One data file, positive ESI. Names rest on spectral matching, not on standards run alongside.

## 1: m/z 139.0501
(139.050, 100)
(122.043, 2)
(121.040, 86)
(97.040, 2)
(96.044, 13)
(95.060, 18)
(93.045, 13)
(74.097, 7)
Urocanic acid, C6H6N2O2, [M+H]+, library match (level 2). SMILES O=C(O)C=Cc1c[nH]cn1. Class: Organoheterocyclic compounds > Azoles. Eluted at 17 s.
Peaks:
93.045 C5H5N2+ (CH2O2 lost)
95.060 C5H7N2+ (CO2 lost)
97.040 C4H5N2O+ (C2H2O lost)
121.040 C6H5N2O+ (H2O lost)
139.050 precursor

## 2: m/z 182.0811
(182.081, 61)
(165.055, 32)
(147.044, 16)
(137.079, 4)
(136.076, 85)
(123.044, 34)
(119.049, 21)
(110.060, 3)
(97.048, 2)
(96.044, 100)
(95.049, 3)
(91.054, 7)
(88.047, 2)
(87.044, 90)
The ion is C9H12NO3+. Eluted at 21 s.
Peaks:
87.044 C4H7O2+ (C5H5NO lost)
91.054 C7H7+ (C2H5NO3 lost)
96.044 C5H6NO+ (C4H6O2 lost)
119.049 C8H7O+ (CH5NO2 lost)
123.044 C7H7O2+ (C2H5NO lost)
136.076 C8H10NO+ (CH2O2 lost)
147.044 C9H7O2+ (H2O + NH3 lost)
165.055 C9H9O3+ (NH3 lost)
182.081 precursor

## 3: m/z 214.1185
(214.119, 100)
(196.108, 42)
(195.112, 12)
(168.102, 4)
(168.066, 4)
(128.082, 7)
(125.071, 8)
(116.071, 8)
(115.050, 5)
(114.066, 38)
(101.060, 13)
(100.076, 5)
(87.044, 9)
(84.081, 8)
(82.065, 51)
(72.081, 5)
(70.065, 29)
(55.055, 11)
The ion is C9H16N3O3+. Eluted at 22 s.
Peaks:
55.055 C4H7+ (C5H9N3O3 lost)
70.065 C4H8N+ (C5H8N2O3 lost)
72.081 C4H10N+ (C5H6N2O3 lost)
82.065 C5H8N+ (C4H8N2O3 lost)
84.081 C5H10N+ (C4H6N2O3 lost)
87.044 C4H7O2+ (C5H9N3O lost)
100.076 C5H10NO+ (C4H6N2O2 lost)
101.060 C5H9O2+ (C4H7N3O lost)
114.066 C4H8N3O+ (C5H8O2 lost)
115.050 C4H7N2O2+ (C5H9NO lost)
125.071 C6H9N2O+ (C3H7NO2 lost)
128.082 C5H10N3O+ (C4H6O2 lost)
168.066 C8H10NO3+ (CH6N2 lost)
196.108 C9H14N3O2+ (H2O lost)
214.119 precursor

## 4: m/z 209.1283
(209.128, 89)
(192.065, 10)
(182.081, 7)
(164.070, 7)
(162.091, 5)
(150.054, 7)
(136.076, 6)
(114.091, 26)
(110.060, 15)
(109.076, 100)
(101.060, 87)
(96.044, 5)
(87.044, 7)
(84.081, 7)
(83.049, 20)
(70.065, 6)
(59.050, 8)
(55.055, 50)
Tentative composition C11H17N2O2+. Eluted at 22 s.
Peaks:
55.055 C4H7+ (C7H10N2O2 lost)
59.050 C3H7O+ (C8H10N2O lost)
70.065 C4H8N+ (C7H9NO2 lost)
83.049 C5H7O+ (C6H10N2O lost)
84.081 C5H10N+ (C6H7NO2 lost)
87.044 C4H7O2+ (C7H10N2 lost)
96.044 C5H6NO+ (C6H11NO lost)
101.060 C5H9O2+ (C6H8N2 lost)
109.076 C6H9N2+ (C5H8O2 lost)
110.060 C6H8NO+ (C5H9NO lost)
114.091 C6H12NO+ (C5H5NO lost)
136.076 C8H10NO+ (C3H7NO lost)
150.054 C8H8NO2+ (C3H9N lost)
162.091 C10H12NO+ (CH5NO lost)
164.070 C9H10NO2+ (C2H7N lost)
209.128 precursor

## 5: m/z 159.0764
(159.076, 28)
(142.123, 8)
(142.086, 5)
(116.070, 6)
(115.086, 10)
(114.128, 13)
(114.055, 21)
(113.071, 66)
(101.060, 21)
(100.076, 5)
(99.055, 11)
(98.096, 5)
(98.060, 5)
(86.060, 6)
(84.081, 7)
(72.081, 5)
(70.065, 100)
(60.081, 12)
The ion is C6H11N2O3+. Class: Carboxylic acids and derivatives. Eluted at 24 s.
Peaks:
60.081 C3H10N+ (C3HNO3 lost)
70.065 C4H8N+ (C2H3NO3 lost)
72.081 C4H10N+ (C2HNO3 lost)
84.081 C5H10N+ (CHNO3 lost)
86.060 C4H8NO+ (C2H3NO2 lost)
98.060 C5H8NO+ (CH3NO2 lost)
99.055 C4H7N2O+ (C2H4O2 lost)
100.076 C5H10NO+ (CHNO2 lost)
101.060 C5H9O2+ (CH2N2O lost)
113.071 C5H9N2O+ (CH2O2 lost)
114.055 C5H8NO2+ (CH3NO lost)
115.086 C5H11N2O+ (CO2 lost)
116.070 C5H10NO2+ (HNCO lost)
159.076 precursor

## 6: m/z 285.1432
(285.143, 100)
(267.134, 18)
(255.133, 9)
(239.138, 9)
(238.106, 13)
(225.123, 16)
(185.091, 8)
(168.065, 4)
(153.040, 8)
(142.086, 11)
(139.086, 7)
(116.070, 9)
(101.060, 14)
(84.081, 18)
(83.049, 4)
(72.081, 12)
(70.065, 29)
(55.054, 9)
Ion C13H21N2O5+, likely [M+H]+ of C13H20N2O5; structure open. Eluted at 25 s.
Peaks:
55.054 C4H7+
70.065 C4H8N+
72.081 C4H10N+
83.049 C5H7O+
84.081 C5H10N+
101.060 C5H9O2+ (C8H12N2O3 lost)
116.070 C5H10NO2+ (C8H11NO3 lost)
139.086 C7H11N2O+ (C6H10O4 lost)
142.086 C7H12NO2+ (C6H9NO3 lost)
168.065 C8H10NO3+ (C5H11NO2 lost)
225.123 C11H17N2O3+ (C2H4O2 lost)
238.106 C12H16NO4+ (CH5NO lost)
239.138 C12H19N2O3+ (CH2O2 lost)
255.133 C12H19N2O4+ (CH2O lost)
267.134 C13H19N2O4+ (H2O lost)
285.143 precursor

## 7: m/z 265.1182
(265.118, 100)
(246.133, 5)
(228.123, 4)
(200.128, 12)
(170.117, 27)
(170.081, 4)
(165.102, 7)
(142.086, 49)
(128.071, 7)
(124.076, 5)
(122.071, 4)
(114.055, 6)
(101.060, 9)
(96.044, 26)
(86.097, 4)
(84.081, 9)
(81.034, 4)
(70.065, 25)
The ion is C13H17N2O4+. Eluted at 26 s.
Peaks:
70.065 C4H8N+ (C9H9NO4 lost)
81.034 C5H5O+ (C8H12N2O3 lost)
84.081 C5H10N+ (C8H7NO4 lost)
86.097 C5H12N+ (C8H5NO4 lost)
96.044 C5H6NO+ (C8H11NO3 lost)
101.060 C5H9O2+ (C8H8N2O2 lost)
114.055 C5H8NO2+ (C8H9NO2 lost)
124.076 C7H10NO+ (C6H7NO3 lost)
128.071 C6H10NO2+ (C7H7NO2 lost)
142.086 C7H12NO2+ (C6H5NO2 lost)
165.102 C9H13N2O+ (C4H4O3 lost)
170.081 C8H12NO3+ (C5H5NO lost)
265.118 precursor

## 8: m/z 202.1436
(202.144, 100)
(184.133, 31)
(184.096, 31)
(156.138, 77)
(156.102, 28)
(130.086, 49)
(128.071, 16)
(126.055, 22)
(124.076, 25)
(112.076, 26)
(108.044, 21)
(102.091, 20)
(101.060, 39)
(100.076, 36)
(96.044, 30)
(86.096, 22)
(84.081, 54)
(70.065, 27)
Ion C10H20NO3+, likely [M+H]+ of C10H19NO3; structure open. Class: Carboxylic acids and derivatives. Eluted at 28 s.
Peaks:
70.065 C4H8N+ (C6H12O3 lost)
84.081 C5H10N+ (C5H10O3 lost)
86.096 C5H12N+ (C5H8O3 lost)
96.044 C5H6NO+ (C5H14O2 lost)
100.076 C5H10NO+ (C5H10O2 lost)
101.060 C5H9O2+ (C5H11NO lost)
102.091 C5H12NO+ (C5H8O2 lost)
108.044 C6H6NO+ (C4H14O2 lost)
112.076 C6H10NO+ (C4H10O2 lost)
124.076 C7H10NO+ (C3H10O2 lost)
128.071 C6H10NO2+ (C4H10O lost)
130.086 C6H12NO2+ (C4H8O lost)
156.102 C8H14NO2+ (C2H6O lost)
156.138 C9H18NO+ (CH2O2 lost)
184.133 C10H18NO2+ (H2O lost)
202.144 precursor

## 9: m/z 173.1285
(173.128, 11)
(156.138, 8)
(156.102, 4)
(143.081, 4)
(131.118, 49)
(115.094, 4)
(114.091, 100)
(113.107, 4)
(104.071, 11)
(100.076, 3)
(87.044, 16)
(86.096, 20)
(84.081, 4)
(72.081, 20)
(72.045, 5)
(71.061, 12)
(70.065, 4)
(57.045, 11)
Ion C8H17N2O2+, likely [M+H]+ of C8H16N2O2; structure open. Class: Carboxylic acids and derivatives. Eluted at 28 s.
Peaks:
57.045 C2H5N2+ (C6H12O2 lost)
71.061 C3H7N2+ (C5H10O2 lost)
72.045 C3H6NO+ (C5H11NO lost)
72.081 C4H10N+ (C4H7NO2 lost)
84.081 C5H10N+ (C3H7NO2 lost)
86.096 C5H12N+ (C3H5NO2 lost)
87.044 C4H7O2+ (C4H10N2 lost)
104.071 C4H10NO2+ (C4H7N lost)
114.091 C6H12NO+ (C2H5NO lost)
131.118 C6H15N2O+ (C2H2O lost)
143.081 C6H11N2O2+ (C2H6 lost)
173.128 precursor
Structure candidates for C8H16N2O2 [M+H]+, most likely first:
30% N-(4-acetamidobutyl)acetamide, CC(=O)NCCCCNC(C)=O
3% N-(5-formamidopentyl)acetamide, CC(=O)NCCCCCNC=O (in silico)
67% something else

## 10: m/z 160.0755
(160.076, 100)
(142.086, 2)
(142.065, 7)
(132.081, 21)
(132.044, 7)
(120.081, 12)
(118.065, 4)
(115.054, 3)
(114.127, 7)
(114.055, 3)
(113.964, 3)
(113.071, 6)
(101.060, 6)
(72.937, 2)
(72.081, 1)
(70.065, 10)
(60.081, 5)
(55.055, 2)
Ion C10H10NO+, likely [M+H]+ of C10H9NO; structure open. Eluted at 30 s.
Peaks:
55.055 C4H7+ (C6H3NO lost)
115.054 C9H7+ (CH3NO lost)
118.065 C8H8N+ (C2H2O lost)
132.044 C8H6NO+ (C2H4 lost)
132.081 C9H10N+ (CO lost)
142.065 C10H8N+ (H2O lost)
160.076 precursor

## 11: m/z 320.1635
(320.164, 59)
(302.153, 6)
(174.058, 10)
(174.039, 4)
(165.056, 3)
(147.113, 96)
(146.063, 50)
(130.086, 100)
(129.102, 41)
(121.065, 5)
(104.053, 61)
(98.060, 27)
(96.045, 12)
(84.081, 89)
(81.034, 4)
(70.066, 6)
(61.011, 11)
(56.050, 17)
Ion C13H26N3O4S+, likely [M+H]+ of C13H25N3O4S; structure open. Class: Carboxylic acids and derivatives. Eluted at 30 s.
Peaks:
56.050 C3H6N+
61.011 C2H5S+
70.066 C4H8N+
81.034 C5H5O+
84.081 C5H10N+
96.045 C5H6NO+
98.060 C5H8NO+
104.053 C4H10NS+
121.065 C8H9O+ (C5H17N3O3S lost)
129.102 C6H13N2O+ (C7H13NO3S lost)
130.086 C6H12NO2+ (C7H14N2O2S lost)
146.063 C6H12NOS+ (C7H14N2O3 lost)
147.113 C6H15N2O2+ (C7H11NO2S lost)
174.058 C7H12NO2S+ (C6H14N2O2 lost)
302.153 C13H24N3O3S+ (H2O lost)
320.164 precursor
Structure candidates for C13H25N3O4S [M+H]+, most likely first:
22% CSCCC(NC(C)=O)C(=O)NC(CCCCN)C(=O)O (in silico)
78% something else

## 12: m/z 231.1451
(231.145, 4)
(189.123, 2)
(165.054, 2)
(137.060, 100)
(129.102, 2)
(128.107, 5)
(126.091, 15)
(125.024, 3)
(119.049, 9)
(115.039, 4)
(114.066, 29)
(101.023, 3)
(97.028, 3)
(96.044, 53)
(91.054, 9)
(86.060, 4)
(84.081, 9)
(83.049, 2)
Ion C9H19N4O3+, likely [M+H]+ of C9H18N4O3; structure open. Class: Carboxylic acids and derivatives. Eluted at 31 s.
Peaks:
84.081 C5H10N+ (C4H9N3O3 lost)
91.054 C7H7+ (C2H12N4O3 lost)
96.044 C5H6NO+ (C4H13N3O2 lost)
114.066 C4H8N3O+ (C5H11NO2 lost)
115.039 C5H7O3+ (C4H12N4 lost)
126.091 C7H12NO+ (C2H7N3O2 lost)
128.107 C7H14NO+ (C2H5N3O2 lost)
231.145 precursor
Structure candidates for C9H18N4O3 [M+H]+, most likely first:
39% CC(C)C(NC(=O)CN(C)C(=N)N)C(=O)O
7% CC(NC(=N)N)C(=O)NC(C(=O)O)C(C)C (in silico)
54% something else

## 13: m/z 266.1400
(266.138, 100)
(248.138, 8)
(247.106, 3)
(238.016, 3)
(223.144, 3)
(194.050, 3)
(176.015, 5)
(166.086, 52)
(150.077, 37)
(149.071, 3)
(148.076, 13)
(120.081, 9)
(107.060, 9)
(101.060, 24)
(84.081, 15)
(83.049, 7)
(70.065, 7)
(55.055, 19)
The ion is C14H20NO4+. Eluted at 31 s.
Peaks:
55.055 C4H7+
70.065 C4H8N+ (C10H12O4 lost)
83.049 C5H7O+ (C9H13NO3 lost)
84.081 C5H10N+ (C9H10O4 lost)
101.060 C5H9O2+ (C9H11NO2 lost)
120.081 C8H10N+ (C6H10O4 lost)
148.076 C9H10NO+ (C5H10O3 lost)
166.086 C9H12NO2+ (C5H8O2 lost)
266.138 precursor

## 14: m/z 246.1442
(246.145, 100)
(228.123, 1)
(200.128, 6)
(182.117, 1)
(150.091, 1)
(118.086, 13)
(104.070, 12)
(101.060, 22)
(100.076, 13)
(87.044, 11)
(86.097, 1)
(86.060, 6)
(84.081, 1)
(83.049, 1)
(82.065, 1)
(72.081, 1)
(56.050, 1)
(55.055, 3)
The ion is C10H20N3O4+. Eluted at 31 s.
Peaks:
55.055 C4H7+ (C6H13N3O4 lost)
56.050 C3H6N+ (C7H14N2O4 lost)
72.081 C4H10N+ (C6H10N2O4 lost)
82.065 C5H8N+ (C5H12N2O4 lost)
83.049 C5H7O+ (C5H13N3O3 lost)
84.081 C5H10N+ (C5H10N2O4 lost)
86.060 C4H8NO+ (C6H12N2O3 lost)
86.097 C5H12N+ (C5H8N2O4 lost)
87.044 C4H7O2+ (C6H13N3O2 lost)
100.076 C5H10NO+ (C5H10N2O3 lost)
101.060 C5H9O2+ (C5H11N3O2 lost)
104.070 C4H10NO2+ (C6H10N2O2 lost)
118.086 C5H12NO2+ (C5H8N2O2 lost)
150.091 C9H12NO+ (CH8N2O3 lost)
246.145 precursor

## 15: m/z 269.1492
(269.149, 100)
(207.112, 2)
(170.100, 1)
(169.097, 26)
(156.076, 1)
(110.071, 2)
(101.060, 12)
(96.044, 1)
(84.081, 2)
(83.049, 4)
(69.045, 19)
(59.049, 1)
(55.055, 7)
The ion is C13H21N2O4+. This ion alone may not settle the call. Eluted at 32 s.
Peaks:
55.055 C4H7+
69.045 C3H5N2+
83.049 C5H7O+ (C8H14N2O3 lost)
84.081 C5H10N+ (C8H11NO4 lost)
101.060 C5H9O2+ (C8H12N2O2 lost)
169.097 C8H13N2O2+ (C5H8O2 lost)
207.112 C11H15N2O2+ (C2H6O2 lost)
269.149 precursor

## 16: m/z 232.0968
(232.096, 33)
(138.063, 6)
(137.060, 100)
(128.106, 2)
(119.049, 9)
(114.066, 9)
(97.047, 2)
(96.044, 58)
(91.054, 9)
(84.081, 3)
Tentative composition C13H14NO3+. Eluted at 32 s.
Peaks:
91.054 C7H7+ (C6H7NO3 lost)
96.044 C5H6NO+ (C8H8O2 lost)
119.049 C8H7O+ (C5H7NO2 lost)
137.060 C8H9O2+ (C5H5NO lost)
232.096 precursor

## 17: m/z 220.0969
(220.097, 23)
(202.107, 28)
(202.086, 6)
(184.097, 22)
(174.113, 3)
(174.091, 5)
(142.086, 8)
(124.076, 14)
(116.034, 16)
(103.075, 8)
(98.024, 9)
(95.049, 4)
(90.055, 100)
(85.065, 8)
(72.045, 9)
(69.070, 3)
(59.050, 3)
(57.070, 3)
Tentative composition C12H14NO3+. Eluted at 33 s.
Peaks:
72.045 C3H6NO+ (C9H8O2 lost)
85.065 C5H9O+ (C7H5NO2 lost)
90.055 C3H8NO2+ (C9H6O lost)
98.024 C4H4NO2+ (C8H10O lost)
116.034 C4H6NO3+ (C8H8 lost)
124.076 C7H10NO+ (C5H4O2 lost)
174.091 C11H12NO+ (CH2O2 lost)
202.086 C12H12NO2+ (H2O lost)
220.097 precursor

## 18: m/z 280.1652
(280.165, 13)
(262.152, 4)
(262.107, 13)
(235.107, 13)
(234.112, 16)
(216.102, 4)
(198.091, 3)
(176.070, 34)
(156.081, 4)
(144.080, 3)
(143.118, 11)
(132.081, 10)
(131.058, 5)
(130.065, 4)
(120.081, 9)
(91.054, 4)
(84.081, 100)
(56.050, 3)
The ion is C14H22N3O3+. Eluted at 33 s.
Peaks:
84.081 C5H10N+ (C9H12N2O3 lost)
91.054 C7H7+ (C7H15N3O3 lost)
120.081 C8H10N+ (C6H12N2O3 lost)
132.081 C9H10N+ (C5H12N2O3 lost)
143.118 C7H15N2O+ (C7H7NO2 lost)
176.070 C10H10NO2+ (C4H12N2O lost)
216.102 C13H14NO2+ (CH8N2O lost)
234.112 C13H16NO3+ (CH6N2 lost)
235.107 C12H15N2O3+ (C2H7N lost)
280.165 precursor

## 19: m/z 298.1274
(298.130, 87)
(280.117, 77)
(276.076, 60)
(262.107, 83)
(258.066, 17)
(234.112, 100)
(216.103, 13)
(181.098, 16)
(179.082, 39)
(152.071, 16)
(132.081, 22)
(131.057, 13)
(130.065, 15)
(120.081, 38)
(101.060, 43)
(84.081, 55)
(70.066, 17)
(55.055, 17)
Ion C14H20NO6+, likely [M+H]+ of C14H19NO6; structure open. Eluted at 34 s.
Peaks:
55.055 C4H7+
70.066 C4H8N+
84.081 C5H10N+
101.060 C5H9O2+ (C9H11NO4 lost)
120.081 C8H10N+ (C6H10O6 lost)
130.065 C9H8N+ (C5H12O6 lost)
132.081 C9H10N+ (C5H10O6 lost)
152.071 C8H10NO2+ (C6H10O4 lost)
234.112 C13H16NO3+ (CH2O2 + H2O lost)
262.107 C14H16NO4+ (2 H2O lost)
280.117 C14H18NO5+ (H2O lost)
298.130 precursor
Structure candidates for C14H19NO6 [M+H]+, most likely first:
9% O=C(O)C(Cc1ccccc1)NCC(=O)C(O)C(O)CO
6% O=C(O)C(Cc1ccccc1)NCC1(O)OCC(O)C1O
85% something else

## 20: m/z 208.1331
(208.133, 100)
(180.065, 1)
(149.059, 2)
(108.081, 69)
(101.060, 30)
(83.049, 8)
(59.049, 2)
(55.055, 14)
The ion is C12H18NO2+. Eluted at 35 s.
Peaks:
55.055 C4H7+ (C8H11NO2 lost)
83.049 C5H7O+ (C7H11NO lost)
101.060 C5H9O2+ (C7H9N lost)
108.081 C7H10N+ (C5H8O2 lost)
208.133 precursor

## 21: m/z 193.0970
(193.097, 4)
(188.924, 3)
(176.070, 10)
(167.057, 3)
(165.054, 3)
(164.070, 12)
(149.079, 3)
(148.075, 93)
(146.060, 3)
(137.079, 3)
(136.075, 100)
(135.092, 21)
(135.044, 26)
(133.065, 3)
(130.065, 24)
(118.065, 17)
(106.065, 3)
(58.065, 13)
The ion is C10H13N2O2+. Eluted at 35 s.
Peaks:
58.065 C3H8N+ (C7H5NO2 lost)
118.065 C8H8N+ (C2H5NO2 lost)
130.065 C9H8N+ (CH5NO2 lost)
135.044 C8H7O2+ (C2H6N2 lost)
135.092 C8H11N2+ (C2H2O2 lost)
136.075 C8H10NO+ (C2H3NO lost)
148.075 C9H10NO+ (CH3NO lost)
164.070 C9H10NO2+ (CH3N lost)
176.070 C10H10NO2+ (NH3 lost)
193.097 precursor
Structure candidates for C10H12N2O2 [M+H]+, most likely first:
44% N-[2-(3-aminopropanoyl)phenyl]formamide, NCCC(=O)c1ccccc1NC=O
22% N-(2-acetylphenyl)-2-aminoacetamide, CC(=O)c1ccccc1NC(=O)CN
34% something else

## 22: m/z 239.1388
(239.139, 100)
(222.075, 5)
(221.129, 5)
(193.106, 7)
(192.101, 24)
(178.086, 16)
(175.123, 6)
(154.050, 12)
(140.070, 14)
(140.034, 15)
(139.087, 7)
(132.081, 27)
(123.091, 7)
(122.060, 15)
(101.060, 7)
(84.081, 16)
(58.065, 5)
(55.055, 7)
The ion is C12H19N2O3+. Eluted at 35 s.
Peaks:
55.055 C4H7+ (C8H12N2O3 lost)
58.065 C3H8N+ (C9H11NO3 lost)
84.081 C5H10N+ (C7H9NO3 lost)
101.060 C5H9O2+ (C7H10N2O lost)
122.060 C7H8NO+ (C5H11NO2 lost)
123.091 C7H11N2+ (C5H8O3 lost)
132.081 C9H10N+ (C3H9NO3 lost)
139.087 C7H11N2O+ (C5H8O2 lost)
140.034 C6H6NO3+ (C6H13N lost)
140.070 C7H10NO2+ (C5H9NO lost)
154.050 C7H8NO3+ (C5H11N lost)
175.123 C11H15N2+ (CH2O2 + H2O lost)
178.086 C10H12NO2+ (C2H7NO lost)
221.129 C12H17N2O2+ (H2O lost)
239.139 precursor

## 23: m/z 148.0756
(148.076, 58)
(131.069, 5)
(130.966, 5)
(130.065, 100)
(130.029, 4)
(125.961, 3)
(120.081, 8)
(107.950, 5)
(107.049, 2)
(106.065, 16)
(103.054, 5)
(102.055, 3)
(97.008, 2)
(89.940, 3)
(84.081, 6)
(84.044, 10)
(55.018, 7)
The ion is C9H10NO+. Eluted at 36 s.
Peaks:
55.018 C3H3O+ (C6H7N lost)
84.044 C4H6NO+ (C5H4 lost)
103.054 C8H7+ (CH3NO lost)
106.065 C7H8N+ (C2H2O lost)
120.081 C8H10N+ (CO lost)
130.065 C9H8N+ (H2O lost)
148.076 precursor

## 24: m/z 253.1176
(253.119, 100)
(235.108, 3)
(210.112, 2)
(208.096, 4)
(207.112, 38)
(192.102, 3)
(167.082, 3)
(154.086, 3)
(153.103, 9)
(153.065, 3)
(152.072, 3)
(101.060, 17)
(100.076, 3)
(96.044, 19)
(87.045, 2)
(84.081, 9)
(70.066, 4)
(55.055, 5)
Tentative composition C12H17N2O4+. Eluted at 36 s.
Peaks:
55.055 C4H7+ (C8H10N2O4 lost)
70.066 C4H8N+ (C8H9NO4 lost)
84.081 C5H10N+ (C7H7NO4 lost)
87.045 C4H7O2+ (C8H10N2O2 lost)
96.044 C5H6NO+ (C7H11NO3 lost)
100.076 C5H10NO+ (C7H7NO3 lost)
101.060 C5H9O2+ (C7H8N2O2 lost)
153.065 C7H9N2O2+ (C5H8O2 lost)
153.103 C8H13N2O+ (C4H4O3 lost)
154.086 C8H12NO2+ (C4H5NO2 lost)
167.082 C8H11N2O2+ (C4H6O2 lost)
192.102 C11H14NO2+ (CH3NO2 lost)
207.112 C11H15N2O2+ (CH2O2 lost)
208.096 C11H14NO3+ (CH3NO lost)
210.112 C11H16NO3+ (HNCO lost)
235.108 C12H15N2O3+ (H2O lost)
253.119 precursor

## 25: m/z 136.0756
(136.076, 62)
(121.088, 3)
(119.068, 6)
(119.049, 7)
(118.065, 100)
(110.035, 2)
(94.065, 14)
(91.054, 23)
The ion is C8H10NO+. Class: Organooxygen compounds. Possibly formed in the source. May be an in-source fragment of scan 21. Eluted at 36 s.
Peaks:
91.054 C7H7+ (CH3NO lost)
94.065 C6H8N+ (C2H2O lost)
118.065 C8H8N+ (H2O lost)
119.049 C8H7O+ (NH3 lost)
136.076 precursor

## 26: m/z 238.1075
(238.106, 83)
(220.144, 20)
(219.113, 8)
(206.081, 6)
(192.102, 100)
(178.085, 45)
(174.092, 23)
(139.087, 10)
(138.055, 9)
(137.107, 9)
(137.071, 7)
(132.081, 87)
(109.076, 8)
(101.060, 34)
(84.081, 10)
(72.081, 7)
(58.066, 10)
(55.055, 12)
The ion is C12H16NO4+. Class: Carboxylic acids and derivatives. Eluted at 37 s.
Peaks:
55.055 C4H7+ (C8H9NO4 lost)
58.066 C3H8N+ (C9H8O4 lost)
72.081 C4H10N+ (C8H6O4 lost)
84.081 C5H10N+ (C7H6O4 lost)
101.060 C5H9O2+ (C7H7NO2 lost)
132.081 C9H10N+ (C3H6O4 lost)
138.055 C7H8NO2+ (C5H8O2 lost)
174.092 C11H12NO+ (CH2O2 + H2O lost)
178.085 C10H12NO2+ (C2H4O2 lost)
192.102 C11H14NO2+ (CH2O2 lost)
206.081 C11H12NO3+ (CH4O lost)
238.106 precursor

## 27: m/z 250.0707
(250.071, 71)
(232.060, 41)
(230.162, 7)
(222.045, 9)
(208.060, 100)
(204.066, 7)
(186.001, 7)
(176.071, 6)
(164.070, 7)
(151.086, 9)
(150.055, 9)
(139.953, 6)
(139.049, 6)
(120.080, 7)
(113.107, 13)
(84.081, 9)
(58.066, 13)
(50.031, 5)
The ion is C12H12NO5+. Eluted at 37 s.
Peaks:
120.080 C8H10N+ (C4H2O5 lost)
150.055 C8H8NO2+ (C4H4O3 lost)
164.070 C9H10NO2+ (C3H2O3 lost)
176.071 C10H10NO2+ (C2H2O3 lost)
204.066 C11H10NO3+ (CH2O2 lost)
208.060 C10H10NO4+ (C2H2O lost)
232.060 C12H10NO4+ (H2O lost)
250.071 precursor
Structure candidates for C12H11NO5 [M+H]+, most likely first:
7% N-(7-hydroxy-6-methoxy-2-oxochromen-3-yl)acetamide, COc1cc2cc(NC(C)=O)c(=O)oc2cc1O
7% N-(7-hydroxy-8-methoxy-2-oxochromen-3-yl)acetamide, COc1c(O)ccc2cc(NC(C)=O)c(=O)oc12
86% something else

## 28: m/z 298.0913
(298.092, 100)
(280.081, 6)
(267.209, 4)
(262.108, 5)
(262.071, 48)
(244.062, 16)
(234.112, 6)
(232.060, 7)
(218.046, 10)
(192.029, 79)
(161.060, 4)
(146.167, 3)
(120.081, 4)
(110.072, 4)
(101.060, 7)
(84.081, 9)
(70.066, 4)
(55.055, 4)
Ion C13H16NO7+, likely [M+H]+ of C13H15NO7; structure open. Eluted at 37 s.
Peaks:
55.055 C4H7+
70.066 C4H8N+
84.081 C5H10N+
101.060 C5H9O2+ (C8H7NO5 lost)
120.081 C8H10N+ (C5H6O7 lost)
161.060 C10H9O2+ (C3H7NO5 lost)
192.029 C9H6NO4+ (C4H10O3 lost)
218.046 C11H8NO4+ (C2H8O3 lost)
232.060 C12H10NO4+ (CH6O3 lost)
262.071 C13H12NO5+ (2 H2O lost)
280.081 C13H14NO6+ (H2O lost)
298.092 precursor

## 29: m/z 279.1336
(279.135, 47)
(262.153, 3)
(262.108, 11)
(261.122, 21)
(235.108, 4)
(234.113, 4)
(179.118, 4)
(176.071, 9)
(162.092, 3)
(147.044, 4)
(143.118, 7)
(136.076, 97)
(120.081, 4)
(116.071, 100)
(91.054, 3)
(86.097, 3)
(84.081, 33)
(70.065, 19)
Formula C14H18N2O4, ion [M+H]+. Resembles tyrosyl-proline (NC(Cc1ccc(O)cc1)C(=O)N1CCCC1C(=O)O) but not peak for peak; possibly an isomer. (Organic acids and derivatives / Carboxylic acids and derivatives). Eluted at 37 s.
Peaks:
70.065 C4H8N+
84.081 C5H10N+ (C9H9NO4 lost)
86.097 C5H12N+ (C9H7NO4 lost)
91.054 C7H7+ (C7H12N2O4 lost)
116.071 C5H10NO2+ (C9H9NO2 lost)
120.081 C8H10N+ (C6H9NO4 lost)
136.076 C8H10NO+ (C6H9NO3 lost)
147.044 C9H7O2+ (C5H12N2O2 lost)
176.071 C10H10NO2+ (C4H9NO2 lost)
234.113 C13H16NO3+ (CH3NO lost)
262.108 C14H16NO4+ (NH3 lost)
279.135 precursor

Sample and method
Organism or sample type: Rattus
Mass spectrometer: Q Exactive
Preparation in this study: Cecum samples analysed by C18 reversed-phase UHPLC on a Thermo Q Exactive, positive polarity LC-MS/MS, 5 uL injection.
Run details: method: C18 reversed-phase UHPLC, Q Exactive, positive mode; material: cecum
Dataset: SEED - Rat Cecum
MassIVE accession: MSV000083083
